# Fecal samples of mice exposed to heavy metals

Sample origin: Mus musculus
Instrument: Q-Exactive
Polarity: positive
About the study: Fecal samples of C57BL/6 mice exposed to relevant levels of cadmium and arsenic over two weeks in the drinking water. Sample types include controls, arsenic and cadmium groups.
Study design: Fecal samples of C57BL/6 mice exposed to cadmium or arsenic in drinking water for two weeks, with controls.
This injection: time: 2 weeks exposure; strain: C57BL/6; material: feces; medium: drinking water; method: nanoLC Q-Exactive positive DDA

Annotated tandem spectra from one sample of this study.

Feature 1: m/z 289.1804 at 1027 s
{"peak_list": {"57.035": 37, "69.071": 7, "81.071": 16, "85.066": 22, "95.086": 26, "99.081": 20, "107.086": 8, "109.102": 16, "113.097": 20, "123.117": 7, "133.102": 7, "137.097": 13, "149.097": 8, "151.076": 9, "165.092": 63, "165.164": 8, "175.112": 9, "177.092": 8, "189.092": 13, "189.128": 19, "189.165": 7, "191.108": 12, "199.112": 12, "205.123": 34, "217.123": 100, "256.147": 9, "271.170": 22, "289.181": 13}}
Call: Assigned ions: 217.123 C14H17O2+, 165.092 C10H13O2+, 57.035 C3H5O+. Ion formula C18H25O3+; adduct and structure open. Confidence 0.99.

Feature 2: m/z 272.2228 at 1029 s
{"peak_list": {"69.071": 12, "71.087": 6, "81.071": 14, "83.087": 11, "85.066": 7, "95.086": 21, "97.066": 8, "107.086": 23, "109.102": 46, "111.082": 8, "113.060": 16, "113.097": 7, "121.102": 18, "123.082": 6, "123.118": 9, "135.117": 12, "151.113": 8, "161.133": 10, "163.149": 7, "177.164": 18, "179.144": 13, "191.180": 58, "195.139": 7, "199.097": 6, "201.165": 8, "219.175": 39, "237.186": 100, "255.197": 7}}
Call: Main product ions: 237.186 C15H25O2+, 219.175 C15H23O+, 191.180 C14H23+, 109.102 C8H13+, 107.086 C8H11+, 95.086 C7H11+. Ion C15H30NO3+, likely [M+NH4]+ of C15H26O3; structure open. Confidence 0.97.

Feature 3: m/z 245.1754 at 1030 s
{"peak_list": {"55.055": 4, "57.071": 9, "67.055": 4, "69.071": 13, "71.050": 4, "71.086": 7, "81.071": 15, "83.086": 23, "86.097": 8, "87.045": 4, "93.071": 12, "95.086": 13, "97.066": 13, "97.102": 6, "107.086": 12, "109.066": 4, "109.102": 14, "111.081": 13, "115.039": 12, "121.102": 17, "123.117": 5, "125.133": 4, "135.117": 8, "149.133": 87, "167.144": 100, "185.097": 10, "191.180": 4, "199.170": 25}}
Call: Peaks explained: 199.170 C12H23O2+, 167.144 C11H19O+, 149.133 C11H17+. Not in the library, but it fragments like Dodecanedioic acid (O=C(O)CCCCCCCCCCC(=O)O) offset by +14.0157 = +CH2. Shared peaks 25, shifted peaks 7. Ion C13H25O4+, neutral C13H24O4. Suggests one more CH2 (methylated form or homolog). The scaffold is a hypothesis.

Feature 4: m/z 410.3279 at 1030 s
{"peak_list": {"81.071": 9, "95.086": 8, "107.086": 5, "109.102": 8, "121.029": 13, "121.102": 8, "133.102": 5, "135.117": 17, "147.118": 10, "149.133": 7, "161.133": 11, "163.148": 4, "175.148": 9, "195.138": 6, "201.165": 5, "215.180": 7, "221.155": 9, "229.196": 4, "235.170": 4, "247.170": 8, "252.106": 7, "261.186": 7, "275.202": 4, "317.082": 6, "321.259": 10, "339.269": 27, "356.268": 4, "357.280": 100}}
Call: Fragments: 357.280 C24H37O2+, 339.269 C24H35O+, 161.133 C12H17+, 135.117 C10H15+. Level 3: C24H40O4 | [M+NH4]+ | Deoxycholic acid or isomer | C(=O)(O)CCC(C)C1CCC2C3CCC4CC(O)CCC4(C)C3CC(O)C12C The isomer ChenoDeoxyCholic acid (CC(CCC(=O)O)C1CCC2C3C(O)CC4CC(O)CCC4(C)C3CCC12C) fits about as well. (Steroids and steroid derivatives)

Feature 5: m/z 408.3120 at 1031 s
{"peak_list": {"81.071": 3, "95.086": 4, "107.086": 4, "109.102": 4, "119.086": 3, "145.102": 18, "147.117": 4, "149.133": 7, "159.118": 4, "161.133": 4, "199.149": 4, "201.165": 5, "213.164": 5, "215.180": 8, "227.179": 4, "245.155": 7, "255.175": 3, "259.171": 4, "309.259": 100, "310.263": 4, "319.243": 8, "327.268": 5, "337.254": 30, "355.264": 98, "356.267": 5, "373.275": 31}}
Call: Fragments: 373.275 C24H37O3+, 355.264 C24H35O2+, 337.254 C24H33O+, 309.259 C23H33+, 109.102 C8H13+, 107.086 C8H11+. Tentative: 12-Ketolithocholic acid (C24H38O4, [M+NH4]+), CC(CCC(=O)O)C1CCC2C3CCC4CC(O)CCC4(C)C3CC(=O)C12C, or a close isomer. Compound class: Lipids and lipid-like molecules / Steroids and steroid derivatives.

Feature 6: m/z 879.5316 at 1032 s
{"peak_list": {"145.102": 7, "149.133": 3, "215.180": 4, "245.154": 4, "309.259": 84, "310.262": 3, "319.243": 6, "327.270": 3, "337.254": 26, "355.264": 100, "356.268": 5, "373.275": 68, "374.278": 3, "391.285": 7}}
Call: No confident match or formula.

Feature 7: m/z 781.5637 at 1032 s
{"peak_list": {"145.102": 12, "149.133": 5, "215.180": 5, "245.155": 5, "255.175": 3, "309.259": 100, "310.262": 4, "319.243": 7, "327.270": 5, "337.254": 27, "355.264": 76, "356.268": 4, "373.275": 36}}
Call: Assigned ions: 373.275 C24H37O3+, 355.264 C24H35O2+, 337.254 C24H33O+, 309.259 C23H33+. Ion formula C48H77O8+; adduct and structure open. Class: Steroids and steroid derivatives. Confidence 0.99.

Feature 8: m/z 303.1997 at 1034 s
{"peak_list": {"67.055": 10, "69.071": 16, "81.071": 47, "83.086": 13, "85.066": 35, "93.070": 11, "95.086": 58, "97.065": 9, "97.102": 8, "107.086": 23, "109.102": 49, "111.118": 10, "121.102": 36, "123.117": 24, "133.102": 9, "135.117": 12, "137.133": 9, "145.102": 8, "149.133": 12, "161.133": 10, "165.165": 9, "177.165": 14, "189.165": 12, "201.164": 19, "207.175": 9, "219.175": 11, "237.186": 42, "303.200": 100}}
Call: Assigned ions: 109.102 C8H13+, 95.086 C7H11+. Level 4: C16H31O3S+.

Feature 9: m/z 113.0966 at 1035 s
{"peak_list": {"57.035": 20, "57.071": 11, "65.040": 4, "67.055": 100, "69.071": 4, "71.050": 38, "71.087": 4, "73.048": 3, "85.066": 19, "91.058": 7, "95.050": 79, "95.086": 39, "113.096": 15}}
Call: Main product ions: 95.086 C7H11+, 85.066 C5H9O+, 71.050 C4H7O+, 67.055 C5H7+, 57.071 C4H9+, 57.035 C3H5O+. Ion formula C7H13O+; adduct and structure open. Confidence 1.00.

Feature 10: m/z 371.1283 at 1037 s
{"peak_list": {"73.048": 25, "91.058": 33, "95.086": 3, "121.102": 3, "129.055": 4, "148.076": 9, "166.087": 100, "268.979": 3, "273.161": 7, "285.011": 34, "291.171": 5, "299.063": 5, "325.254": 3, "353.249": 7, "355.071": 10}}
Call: Not annotated.

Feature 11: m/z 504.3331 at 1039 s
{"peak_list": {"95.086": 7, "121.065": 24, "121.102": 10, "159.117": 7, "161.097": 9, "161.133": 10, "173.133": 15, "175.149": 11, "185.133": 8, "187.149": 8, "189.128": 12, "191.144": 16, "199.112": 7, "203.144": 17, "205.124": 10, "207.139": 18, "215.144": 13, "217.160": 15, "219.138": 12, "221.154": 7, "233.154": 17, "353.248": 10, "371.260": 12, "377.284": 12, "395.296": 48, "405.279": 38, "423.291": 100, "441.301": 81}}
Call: Assigned ions: 441.301 C28H41O4+, 423.291 C28H39O3+, 405.279 C28H37O2+, 395.296 C27H39O2+. Ion C29H46NO6+, likely [M+NH4]+ of C29H42O6; structure open. Confidence 0.97.

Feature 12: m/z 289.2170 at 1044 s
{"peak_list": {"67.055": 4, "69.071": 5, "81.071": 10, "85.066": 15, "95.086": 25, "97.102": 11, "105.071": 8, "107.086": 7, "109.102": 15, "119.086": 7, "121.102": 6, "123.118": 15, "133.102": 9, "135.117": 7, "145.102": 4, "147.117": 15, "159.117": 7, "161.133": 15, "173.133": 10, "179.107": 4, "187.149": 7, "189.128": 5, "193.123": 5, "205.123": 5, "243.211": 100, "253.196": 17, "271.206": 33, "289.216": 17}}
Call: Fragment formulas: 271.206 C19H27O+, 243.211 C18H27+. Ion formula C19H29O2+; adduct and structure open. Confidence 1.00.

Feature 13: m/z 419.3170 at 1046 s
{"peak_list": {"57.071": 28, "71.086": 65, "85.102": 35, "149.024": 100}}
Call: Fragments: 149.024 C8H5O3+, 71.086 C5H11+. Precursor ion composition C26H43O4+; no structure assigned.

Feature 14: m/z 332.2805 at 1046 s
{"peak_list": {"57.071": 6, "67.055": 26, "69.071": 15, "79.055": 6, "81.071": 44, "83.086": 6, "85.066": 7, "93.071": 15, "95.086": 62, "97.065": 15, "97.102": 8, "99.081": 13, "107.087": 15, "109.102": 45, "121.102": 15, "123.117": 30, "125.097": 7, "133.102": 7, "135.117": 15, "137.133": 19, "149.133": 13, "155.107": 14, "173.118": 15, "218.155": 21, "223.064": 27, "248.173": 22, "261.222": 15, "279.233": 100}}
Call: Fragments: 279.233 C18H31O2+, 109.102 C8H13+, 95.086 C7H11+, 81.071 C6H9+. Ion C18H38NO4+, likely [M+NH4]+ of C18H34O4; structure open. Confidence 0.94.

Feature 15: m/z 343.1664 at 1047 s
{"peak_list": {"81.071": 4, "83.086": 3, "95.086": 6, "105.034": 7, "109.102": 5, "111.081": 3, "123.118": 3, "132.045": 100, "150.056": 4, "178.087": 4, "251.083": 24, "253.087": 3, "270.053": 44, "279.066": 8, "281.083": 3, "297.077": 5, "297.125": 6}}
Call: Assigned ions: 297.125 C17H17N2O3+, 132.045 C8H6NO+, 109.102 C8H13+, 105.034 C7H5O+, 95.086 C7H11+, 81.071 C6H9+. Ion C19H23N2O4+, likely [M+H]+ of C19H22N2O4; structure open. Class: Benzene and substituted derivatives. Confidence 0.94.

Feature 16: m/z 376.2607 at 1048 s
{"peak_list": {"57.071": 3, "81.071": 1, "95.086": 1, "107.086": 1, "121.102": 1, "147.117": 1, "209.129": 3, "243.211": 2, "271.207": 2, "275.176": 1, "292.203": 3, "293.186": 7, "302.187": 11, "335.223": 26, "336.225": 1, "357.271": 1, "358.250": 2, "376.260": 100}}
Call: Peaks explained: 302.187 C17H24N3O2+, 293.186 C16H25N2O3+. Tentative composition C21H34N3O3+. Confidence 0.62.
Structure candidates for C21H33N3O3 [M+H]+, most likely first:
- 0.34 CC(C)(C)C(=O)Nc1cc(NC(=O)C(C)(C)C)cc(NC(=O)C(C)(C)C)c1
- 0.10 16-[(aminocarbonyl)hydrazono]stachan-18-oic acid, CC12CCC3C(CCC4C(C)(C(=O)O)CCCC34C)(CC1=NNC(N)=O)C2
- 0.56 other

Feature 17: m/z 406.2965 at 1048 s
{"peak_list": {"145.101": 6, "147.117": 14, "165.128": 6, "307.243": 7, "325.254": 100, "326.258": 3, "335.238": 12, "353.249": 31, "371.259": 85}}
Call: Main product ions: 371.259 C24H35O3+, 353.249 C24H33O2+, 325.254 C23H33O+, 147.117 C11H15+. Ion formula C24H40NO4+; adduct and structure open. Class: Steroids and steroid derivatives. Confidence 1.00.

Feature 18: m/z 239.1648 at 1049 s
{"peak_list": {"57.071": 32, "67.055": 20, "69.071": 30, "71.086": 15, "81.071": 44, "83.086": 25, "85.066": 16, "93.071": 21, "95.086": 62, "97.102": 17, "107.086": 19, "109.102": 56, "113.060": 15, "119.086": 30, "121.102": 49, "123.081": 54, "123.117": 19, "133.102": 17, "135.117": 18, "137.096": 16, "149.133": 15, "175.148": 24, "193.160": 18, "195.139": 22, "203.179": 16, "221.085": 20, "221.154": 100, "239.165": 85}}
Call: Main product ions: 221.154 C14H21O2+, 121.102 C9H13+, 109.102 C8H13+, 95.086 C7H11+, 81.071 C6H9+, 57.071 C4H9+. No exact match. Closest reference: 12-Hydroxy lauric acid, O=C(O)CCCCCCCCCCCO ([M+H-2H2O]+ 181.1587), shifted by +58.0055 (+C2H2O2). 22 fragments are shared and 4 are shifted. That gives C14H23O3+. The scaffold is a hypothesis.

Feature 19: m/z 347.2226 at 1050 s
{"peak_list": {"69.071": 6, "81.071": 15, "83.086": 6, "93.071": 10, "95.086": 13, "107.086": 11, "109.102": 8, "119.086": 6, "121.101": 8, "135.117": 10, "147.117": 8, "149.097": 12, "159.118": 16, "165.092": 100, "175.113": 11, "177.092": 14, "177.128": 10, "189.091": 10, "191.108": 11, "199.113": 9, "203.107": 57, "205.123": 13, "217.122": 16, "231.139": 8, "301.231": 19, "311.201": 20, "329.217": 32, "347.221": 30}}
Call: Ion C21H31O4+, likely [M+H]+ of C21H30O4; structure open. Confidence 0.95.
Structure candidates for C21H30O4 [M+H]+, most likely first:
- 0.13 Cc1c(C)c2c(c(C)c1O)C=CC(C)(CCCC(C)CCC(=O)O)O2 (in silico)
- 0.87 other

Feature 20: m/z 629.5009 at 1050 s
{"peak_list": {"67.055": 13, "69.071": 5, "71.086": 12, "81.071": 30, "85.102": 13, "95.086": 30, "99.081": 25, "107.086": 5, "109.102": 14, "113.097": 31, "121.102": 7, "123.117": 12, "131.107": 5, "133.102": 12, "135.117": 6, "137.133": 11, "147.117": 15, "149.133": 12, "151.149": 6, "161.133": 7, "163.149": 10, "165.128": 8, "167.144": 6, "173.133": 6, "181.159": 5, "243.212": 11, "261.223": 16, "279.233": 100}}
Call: Assigned ions: 279.233 C18H31O2+, 113.097 C7H13O+, 95.086 C7H11+. Ion formula C36H69O8+; adduct and structure open. Confidence 0.96.

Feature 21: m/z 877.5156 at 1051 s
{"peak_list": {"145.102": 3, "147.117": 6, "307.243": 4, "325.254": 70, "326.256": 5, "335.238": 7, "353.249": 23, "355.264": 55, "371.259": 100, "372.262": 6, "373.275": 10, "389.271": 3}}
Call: Unknown.

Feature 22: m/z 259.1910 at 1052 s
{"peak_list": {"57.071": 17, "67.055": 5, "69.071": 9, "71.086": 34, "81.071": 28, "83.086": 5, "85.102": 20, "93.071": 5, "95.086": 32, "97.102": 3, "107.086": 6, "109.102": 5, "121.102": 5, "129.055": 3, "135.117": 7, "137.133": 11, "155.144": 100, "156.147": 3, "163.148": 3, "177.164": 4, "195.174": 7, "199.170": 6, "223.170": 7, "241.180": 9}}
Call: Fragments: 155.144 C10H19O+, 95.086 C7H11+. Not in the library, but it fragments like FA 12:1;O offset by +44.0262 = +C2H4O. (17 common, 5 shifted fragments) Formula C14H26O4, [M+H]+. The formula is firmer than the structure.
